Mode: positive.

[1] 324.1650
74.060   51 C3H8NO+, 87.044   36, 88.075   39, 98.060   39 C5H8NO+, 116.070   77 C5H10NO2+, 130.086   476 C6H12NO2+ (C7H14O6 lost), 131.070   67 C6H11O3+ (C7H15NO5 lost), 137.059   27, 144.101   115 C7H14NO2+ (C6H12O6 lost), 146.081   33, 148.096   55 C6H14NO3+ (C7H12O5 lost), 160.096   99 C7H14NO3+ (C6H12O5 lost), 169.049   31, 172.096   61 C8H14NO3+ (C5H12O5 lost), 190.106   28, 204.123   104 C9H18NO4+ (C4H8O4 lost), 224.091   34, 230.138   43 C11H20NO4+ (C2H6O4 lost), 238.106   30, 242.102   55 C11H16NO5+ (C2H10O3 lost), 248.149   49 C11H22NO5+ (C2H4O3 lost), 256.118   71 C12H18NO5+ (CH8O3 lost), 260.113   94 C11H18NO6+ (C2H8O2 lost), 274.128   271 C12H20NO6+ (CH6O2 lost), 288.143   164 C13H22NO6+ (2 H2O lost), 292.138   976 C12H22NO7+ (CH4O lost), 306.154   773 C13H24NO7+ (H2O lost), 324.165   999 C13H26NO8+ precursor
-> Ion C13H26NO8+, likely [M+H]+ of C13H25NO8; structure open. Class: Organooxygen compounds. (p = 0.97). It comes off at 0.8 min.

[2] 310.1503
98.059   69 C5H8NO+, 102.054   109 C4H8NO2+, 116.070   542 C5H10NO2+ (C7H14O6 lost), 130.086   117 C6H12NO2+ (C6H12O6 lost), 134.081   155 C5H12NO3+ (C7H12O5 lost), 204.102   74, 206.080   99 C11H12NO3+ (CH12O5 lost), 209.073   72, 216.085   68 C9H14NO5+ (C3H10O3 lost), 224.091   172 C11H14NO4+ (CH10O4 lost), 230.082   99, 236.092   116, 242.100   311 C11H16NO5+ (CH8O3 lost), 246.075   118, 246.112   117, 248.090   76, 250.071   105, 260.111   507 C11H18NO6+ (CH6O2 lost), 264.084   324, 264.125   173, 265.118   155, 274.127   213 C12H20NO6+ (2 H2O lost), 278.123   999 C11H20NO7+ (CH4O lost), 282.099   133, 292.082   323, 292.114   88, 292.140   854, 293.112   207
-> Ion C12H24NO8+, likely [M+H]+ of C12H23NO8; structure open. (p = 0.93). It comes off at 0.9 min.

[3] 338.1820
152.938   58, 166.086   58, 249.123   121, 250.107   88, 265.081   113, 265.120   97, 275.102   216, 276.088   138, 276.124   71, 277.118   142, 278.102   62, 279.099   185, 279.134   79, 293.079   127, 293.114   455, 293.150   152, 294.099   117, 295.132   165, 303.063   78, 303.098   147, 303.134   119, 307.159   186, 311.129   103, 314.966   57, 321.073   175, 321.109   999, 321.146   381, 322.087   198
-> No confident match or formula. It comes off at 0.9 min.

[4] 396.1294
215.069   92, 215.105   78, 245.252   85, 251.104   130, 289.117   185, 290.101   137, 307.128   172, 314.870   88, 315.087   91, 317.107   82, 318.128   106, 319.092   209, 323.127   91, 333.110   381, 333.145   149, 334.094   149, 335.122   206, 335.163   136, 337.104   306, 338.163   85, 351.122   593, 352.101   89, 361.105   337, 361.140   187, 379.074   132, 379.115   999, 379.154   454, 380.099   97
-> Not annotated. It comes off at 1.0 min.

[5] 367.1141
196.058   43, 250.107   40 C13H16NO4+ (C3H3NO4 lost), 275.103   44, 276.087   42, 277.117   80 C14H17N2O4+ (C2H2O4 lost), 278.102   53 C14H16NO5+ (C2H3NO3 lost), 288.089   54, 293.111   67 C14H17N2O5+ (C2H2O3 lost), 303.095   134, 304.081   40 C15H14NO6+ (CH5NO2 lost), 305.114   85, 306.096   48 C15H16NO6+ (CH3NO2 lost), 307.092   64 C14H15N2O6+ (C2H4O2 lost), 307.129   68, 321.107   319 C15H17N2O6+ (CH2O2 lost), 321.143   130, 322.091   71 C15H16NO7+ (CH3NO lost), 323.121   40, 323.160   47, 331.091   102 C16H15N2O6+ (2 H2O lost), 331.128   58, 332.076   50, 339.119   71, 349.102   546 C16H17N2O7+ (H2O lost), 349.140   345, 350.086   70 C16H16NO8+ (NH3 lost), 350.128   59, 367.112   999 C16H19N2O8+ precursor
-> Ion formula C16H19N2O8+; adduct and structure open. (p = 0.94). It comes off at 1.4 min.

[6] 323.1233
175.073   10, 205.083   10, 233.127   15 C13H17N2O2+ (C2H2O4 lost), 234.074   11 C12H12NO4+ (C3H7NO2 lost), 234.111   32 C13H16NO3+ (C2H3NO3 lost), 251.104   11, 259.110   26, 260.090   19 C14H14NO4+ (CH5NO2 lost), 261.084   10, 261.123   33, 262.106   24 C14H16NO4+ (CH3NO2 lost), 263.103   33, 264.085   13 C13H14NO5+ (C2H5NO lost), 277.080   21, 277.116   95 C14H17N2O4+ (CH2O2 lost), 278.099   51, 279.134   29, 281.112   16 C13H17N2O5+ (C2H2O lost), 287.101   27 C15H15N2O4+ (2 H2O lost), 288.086   13 C15H14NO5+ (H2O + NH3 lost), 291.096   30 C14H15N2O5+ (CH4O lost), 295.096   16, 295.128   23 C14H19N2O5+ (CO lost), 305.077   27, 305.112   206 C15H17N2O5+ (H2O lost), 305.148   54, 306.095   47 C15H16NO6+ (NH3 lost), 323.123   999 C15H19N2O6+ precursor
-> Ion formula C15H19N2O6+; adduct and structure open. (p = 0.99). It comes off at 1.4 min.

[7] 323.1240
164.069   11, 232.095   15 C13H14NO3+ (C2H5NO3 lost), 233.128   16 C13H17N2O2+ (C2H2O4 lost), 234.111   15 C13H16NO3+ (C2H3NO3 lost), 249.123   13, 259.106   21 C14H15N2O3+ (CH2O2 + H2O lost), 260.091   24 C14H14NO4+ (CH5NO2 lost), 261.087   10 C13H13N2O4+ (C2H6O2 lost), 261.122   22 C14H17N2O3+ (CH2O3 lost), 262.106   20 C14H16NO4+ (CH3NO2 lost), 263.103   33, 277.082   11, 277.117   100 C14H17N2O4+ (CH2O2 lost), 278.101   32 C14H16NO5+ (CH3NO lost), 279.132   34, 281.113   15 C13H17N2O5+ (C2H2O lost), 287.101   29 C15H15N2O4+ (2 H2O lost), 288.086   13 C15H14NO5+ (H2O + NH3 lost), 291.095   33 C14H15N2O5+ (CH4O lost), 291.132   10, 295.096   10, 295.128   27 C14H19N2O5+ (CO lost), 305.076   27, 305.112   210 C15H17N2O5+ (H2O lost), 305.148   67, 306.096   49 C15H16NO6+ (NH3 lost), 306.133   13, 323.124   999 C15H19N2O6+ precursor
-> Ion formula C15H19N2O6+; adduct and structure open. (p = 0.99). It comes off at 1.9 min.

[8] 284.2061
89.059   416 C4H9O2+ (C8H21NO4 lost), 107.070   29, 133.085   629 C6H13O3+ (C6H17NO3 lost), 151.096   92 C6H15O4+ (C6H15NO2 lost), 177.112   127, 180.113   21, 194.117   25, 195.122   72 C8H19O5+ (C4H11NO lost), 196.096   20, 220.096   52, 221.080   20, 224.089   43, 238.107   98, 239.148   999 C10H23O6+ (C2H7N lost), 240.149   30, 248.090   45, 248.128   25, 256.097   33, 266.100   163, 266.141   68, 266.175   36
-> Ion C12H30NO6+, likely [M+NH4]+ of C12H26O6; structure open. Class: Organooxygen compounds. (p = 0.92). It comes off at 2.2 min.
Possible structures for C12H26O6 [M+NH4]+ (probability): 3,6,9,12,15-Pentaoxaheptadecan-1-ol, CCOCCOCCOCCOCCOCCO: 41%; other: 59%

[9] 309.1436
124.075   13 C7H10NO+ (C8H11NO4 lost), 217.085   11 C13H13O3+ (C2H8N2O2 lost), 220.096   16 C12H14NO3+ (C3H7NO2 lost), 232.096   9 C13H14NO3+ (C2H7NO2 lost), 246.112   23 C14H16NO3+ (CH5NO2 lost), 247.109   13, 247.144   23 C14H19N2O2+ (CH2O3 lost), 248.092   23, 248.128   12, 249.090   14, 249.124   21, 250.106   11 C13H16NO4+ (C2H5NO lost), 263.103   26, 263.139   50, 264.122   26 C14H18NO4+ (CH3NO lost), 265.118   16, 265.154   23 C14H21N2O3+ (CO2 lost), 267.134   10 C13H19N2O4+ (C2H2O lost), 273.123   23 C15H17N2O3+ (2 H2O lost), 274.105   15, 277.083   10, 277.117   28 C14H17N2O4+ (CH4O lost), 281.116   19, 291.098   86, 291.133   163 C15H19N2O4+ (H2O lost), 292.082   16, 292.117   51 C15H18NO5+ (NH3 lost), 309.145   999 C15H21N2O5+ precursor
-> Ion formula C15H21N2O5+; adduct and structure open. (p = 1.00). It comes off at 2.5 min.

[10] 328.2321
89.059   691 C4H9O2+, 107.070   49 C4H11O3+, 133.085   999 C6H13O3+ (C8H21NO4 lost), 145.049   31, 151.097   47 C6H15O4+ (C8H19NO3 lost), 177.112   288 C8H17O4+ (C6H17NO3 lost), 184.132   54, 195.122   92 C8H19O5+ (C6H15NO2 lost), 220.096   35, 239.148   119 C10H23O6+ (C4H11NO lost), 250.107   45, 264.085   34, 264.123   46, 268.116   40, 268.154   43, 282.095   48, 282.133   70, 283.174   858 C12H27O7+ (C2H7N lost), 292.082   31, 292.117   85, 296.111   38, 300.126   31, 310.092   82, 310.128   193, 310.165   70, 311.129   36
-> Ion C14H34NO7+, likely [M+NH4]+ of C14H30O7; structure open. Class: Organooxygen compounds. (p = 0.95). It comes off at 2.6 min.

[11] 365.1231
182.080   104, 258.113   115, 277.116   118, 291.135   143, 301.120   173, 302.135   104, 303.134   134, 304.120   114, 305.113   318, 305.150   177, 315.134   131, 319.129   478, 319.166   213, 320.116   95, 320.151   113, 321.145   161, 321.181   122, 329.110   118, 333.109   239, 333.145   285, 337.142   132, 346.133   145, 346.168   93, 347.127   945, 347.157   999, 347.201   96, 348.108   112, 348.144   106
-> No confident match or formula. It comes off at 3.0 min.

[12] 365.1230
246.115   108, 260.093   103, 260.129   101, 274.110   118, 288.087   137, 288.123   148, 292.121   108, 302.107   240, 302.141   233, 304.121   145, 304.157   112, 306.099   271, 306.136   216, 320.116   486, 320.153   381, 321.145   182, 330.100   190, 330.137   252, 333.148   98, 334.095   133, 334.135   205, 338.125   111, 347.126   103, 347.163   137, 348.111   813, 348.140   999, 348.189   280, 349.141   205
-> No confident match or formula. It comes off at 3.1 min.

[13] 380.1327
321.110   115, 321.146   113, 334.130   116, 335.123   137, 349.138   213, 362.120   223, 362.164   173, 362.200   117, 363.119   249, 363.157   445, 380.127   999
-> Unassigned. It comes off at 3.1 min.

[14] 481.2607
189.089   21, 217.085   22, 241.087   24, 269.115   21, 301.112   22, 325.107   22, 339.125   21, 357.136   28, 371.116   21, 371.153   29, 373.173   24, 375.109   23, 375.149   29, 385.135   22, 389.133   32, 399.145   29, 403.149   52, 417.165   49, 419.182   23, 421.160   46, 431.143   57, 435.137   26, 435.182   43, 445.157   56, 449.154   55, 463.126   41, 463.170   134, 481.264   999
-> No annotation. It comes off at 3.7 min.

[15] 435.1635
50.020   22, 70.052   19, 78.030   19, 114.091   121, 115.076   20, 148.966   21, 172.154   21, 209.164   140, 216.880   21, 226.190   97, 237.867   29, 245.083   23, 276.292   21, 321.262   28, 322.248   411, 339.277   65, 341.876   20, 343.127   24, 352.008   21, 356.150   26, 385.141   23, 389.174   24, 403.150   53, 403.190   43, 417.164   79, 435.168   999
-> No confident match or formula. It comes off at 3.9 min.

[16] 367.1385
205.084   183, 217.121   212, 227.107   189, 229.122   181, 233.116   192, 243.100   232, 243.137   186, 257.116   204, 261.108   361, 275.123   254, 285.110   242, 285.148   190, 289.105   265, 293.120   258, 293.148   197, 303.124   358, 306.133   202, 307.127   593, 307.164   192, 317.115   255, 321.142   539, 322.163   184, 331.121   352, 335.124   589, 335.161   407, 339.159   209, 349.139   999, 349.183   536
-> Unassigned. It comes off at 4.0 min.

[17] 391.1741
149.023   94 C8H5O3+, 241.121   50 C16H17O2+ (C5H10O5 lost), 253.122   43 C17H17O2+ (C4H10O5 lost), 257.117   46 C16H17O3+ (C5H10O4 lost), 267.137   51 C18H19O2+ (C3H8O5 lost), 271.133   72 C17H19O3+ (C4H8O4 lost), 285.112   63, 285.147   119 C18H21O3+ (C3H6O4 lost), 295.131   60, 299.126   48 C18H19O4+ (C3H8O3 lost), 299.163   70 C19H23O3+ (C2H4O4 lost), 309.146   55, 313.142   112 C19H21O4+ (C2H6O3 lost), 317.139   57, 327.122   44 C19H19O5+ (C2H8O2 lost), 327.158   130 C20H23O4+ (CH2O2 + H2O lost), 329.173   54 C20H25O4+ (CH2O3 lost), 331.117   57 C18H19O6+ (C3H8O lost), 331.154   128 C19H23O5+ (C2H4O2 lost), 341.137   49 C20H21O5+ (CH6O2 lost), 345.133   70 C19H21O6+ (C2H6O lost), 345.168   159 C20H25O5+ (CH2O2 lost), 347.151   44, 355.153   99 C21H23O5+ (2 H2O lost), 359.112   46, 359.148   69 C20H23O6+ (CH4O lost), 373.164   198 C21H25O6+ (H2O lost), 391.174   999 C21H27O7+ precursor
-> Ion C21H27O7+, likely [M+H]+ of C21H26O7; structure open. (p = 0.94). It comes off at 5.8 min.

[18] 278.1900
84.080   27 C5H10N+ (C15H14 lost), 91.054   64 C7H7+ benzyl/tropylium, 105.069   67 C8H9+ (C12H15N lost), 117.070   73 C9H9+ (C11H15N lost), 118.073   6, 129.070   6, 155.085   24 C12H11+ (C8H13N lost), 178.077   6, 179.085   10 C14H11+ (C6H13N lost), 191.085   39 C15H11+ (C5H13N lost), 205.101   11 C16H13+ (piece *C=C1c2ccccc2CCc2ccccc21), 207.116   8, 218.108   10, 233.132   279 C18H17+ (C2H7N lost), 234.135   47, 278.190   999 C20H24N+ precursor
-> Level 2: Amitriptyline | C20H23N | [M+H]+ | CN(C)CCC=C1c2ccccc2CCc2ccccc21. (Benzenoids > Dibenzocycloheptenes). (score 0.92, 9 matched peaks). It comes off at 6.3 min.

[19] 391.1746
149.023   115 C8H5O3+, 229.121   38 C15H17O2+ (C6H10O5 lost), 243.137   38 C16H19O2+ (C5H8O5 lost), 253.123   41, 257.153   36 C17H21O2+ (C4H6O5 lost), 267.138   39 C18H19O2+ (C3H8O5 lost), 271.131   71 C17H19O3+ (C4H8O4 lost), 281.154   40, 285.109   38, 285.147   107 C18H21O3+ (C3H6O4 lost), 295.131   55 C19H19O3+ (C2H8O4 lost), 299.127   45 C18H19O4+ (C3H8O3 lost), 299.162   65 C19H23O3+ (C2H4O4 lost), 309.146   43 C20H21O3+ (CH6O4 lost), 313.142   103 C19H21O4+ (C2H6O3 lost), 313.178   35 C20H25O3+ (CH2O4 lost), 317.135   37, 327.158   80 C20H23O4+ (CH2O2 + H2O lost), 329.173   37 C20H25O4+ (CH2O3 lost), 331.153   105 C19H23O5+ (C2H4O2 lost), 341.137   48 C20H21O5+ (CH6O2 lost), 345.169   131 C20H25O5+ (CH2O2 lost), 355.152   64 C21H23O5+ (2 H2O lost), 355.189   50, 359.148   65 C20H23O6+ (CH4O lost), 373.164   151 C21H25O6+ (H2O lost), 373.201   62, 391.173   999 C21H27O7+ precursor
-> Ion formula C21H27O7+; adduct and structure open. (p = 1.00). It comes off at 6.3 min.

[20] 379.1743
173.095   66 C12H13O+, 213.127   69 C15H17O+ (C5H10O6 lost), 231.100   70 C14H15O3+ (C6H12O4 lost), 231.136   85, 241.122   119 C16H17O2+ (C4H10O5 lost), 245.117   86 C15H17O3+ (C5H10O4 lost), 245.152   88 C16H21O2+ (C4H6O5 lost), 255.137   134 C17H19O2+ (C3H8O5 lost), 259.094   68 C15H15O4+ (C5H12O3 lost), 259.131   112 C16H19O3+ (C4H8O4 lost), 269.152   91 C18H21O2+ (C2H6O5 lost), 273.147   166 C17H21O3+ (C3H6O4 lost), 283.131   116 C18H19O3+ (C2H8O4 lost), 287.126   101 C17H19O4+ (C3H8O3 lost), 287.162   90, 297.148   98 C19H21O3+ (CH6O4 lost), 301.144   231, 315.159   220, 317.172   68, 319.119   87, 319.155   183, 329.134   106, 333.167   226 C19H25O5+ (CH2O2 lost), 343.154   175, 343.191   79, 347.150   129, 361.163   261 C20H25O6+ (H2O lost), 379.175   999 C20H27O7+ precursor
-> Ion C20H27O7+, likely [M+H]+ of C20H26O7; structure open. (p = 0.94). It comes off at 6.5 min.

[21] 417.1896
241.122   35 C16H17O2+ (C7H12O5 lost), 279.137   36 C19H19O2+ (C4H10O5 lost), 281.153   34 C19H21O2+ (C4H8O5 lost), 285.147   40 C18H21O3+ (C5H8O4 lost), 297.147   56 C19H21O3+ (C4H8O4 lost), 311.127   39 C19H19O4+ (C4H10O3 lost), 311.163   51 C20H23O3+ (C3H6O4 lost), 321.147   38 C21H21O3+ (C2H8O4 lost), 325.142   33 C20H21O4+ (C3H8O3 lost), 325.178   58 C21H25O3+ (C2H4O4 lost), 335.165   34, 339.159   59 C21H23O4+ (C2H6O3 lost), 339.194   35 C22H27O3+ (CH2O4 lost), 343.154   41, 353.174   99 C22H25O4+ (CH2O2 + H2O lost), 353.211   42, 357.132   34 C20H21O6+ (C3H8O lost), 357.169   92 C21H25O5+ (C2H4O2 lost), 357.206   39, 367.152   40 C22H23O5+ (CH6O2 lost), 371.185   115 C22H27O5+ (CH2O2 lost), 371.221   41, 373.161   46, 381.168   58 C23H25O5+ (2 H2O lost), 385.164   63, 399.178   140 C23H27O6+ (H2O lost), 399.223   59, 417.190   999 C23H29O7+ precursor
-> Tentative composition C23H29O7+. (p = 0.65). It comes off at 6.8 min.

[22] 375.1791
227.141   33 C16H19O+ (C5H8O5 lost), 241.121   37 C16H17O2+ (C5H10O4 lost), 255.137   44 C17H19O2+ (C4H8O4 lost), 259.133   33 C16H19O3+ (C5H8O3 lost), 269.117   46, 269.152   75 C18H21O2+ (C3H6O4 lost), 279.138   36, 283.135   38, 283.168   66 C19H23O2+ (C2H4O4 lost), 287.123   37, 287.164   48 C18H23O3+ (C3H4O3 lost), 297.147   109 C19H21O3+ (C2H6O3 lost), 297.183   33, 301.142   38 C18H21O4+ (C3H6O2 lost), 311.163   89 C20H23O3+ (CH2O2 + H2O lost), 313.178   38 C20H25O3+ (CH2O3 lost), 315.122   49, 315.159   109 C19H23O4+ (C2H4O2 lost), 325.143   36 C20H21O4+ (CH6O2 lost), 329.137   44 C19H21O5+ (C2H6O lost), 329.174   144 C20H25O4+ (CH2O2 lost), 329.210   33, 339.158   77 C21H23O4+ (2 H2O lost), 343.153   59 C20H23O5+ (CH4O lost), 357.132   35, 357.169   173 C21H25O5+ (H2O lost), 357.206   65, 375.178   999 C21H27O6+ precursor
-> Ion formula C21H27O6+; adduct and structure open. (p = 0.97). It comes off at 6.9 min.

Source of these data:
Source given for the study: environmental samples
Mass spectrometer: Q Exactive
Run details: material: deep seawater dissolved organic matter; setting: California Current Ecosystem, deep water (>500 m)
Study: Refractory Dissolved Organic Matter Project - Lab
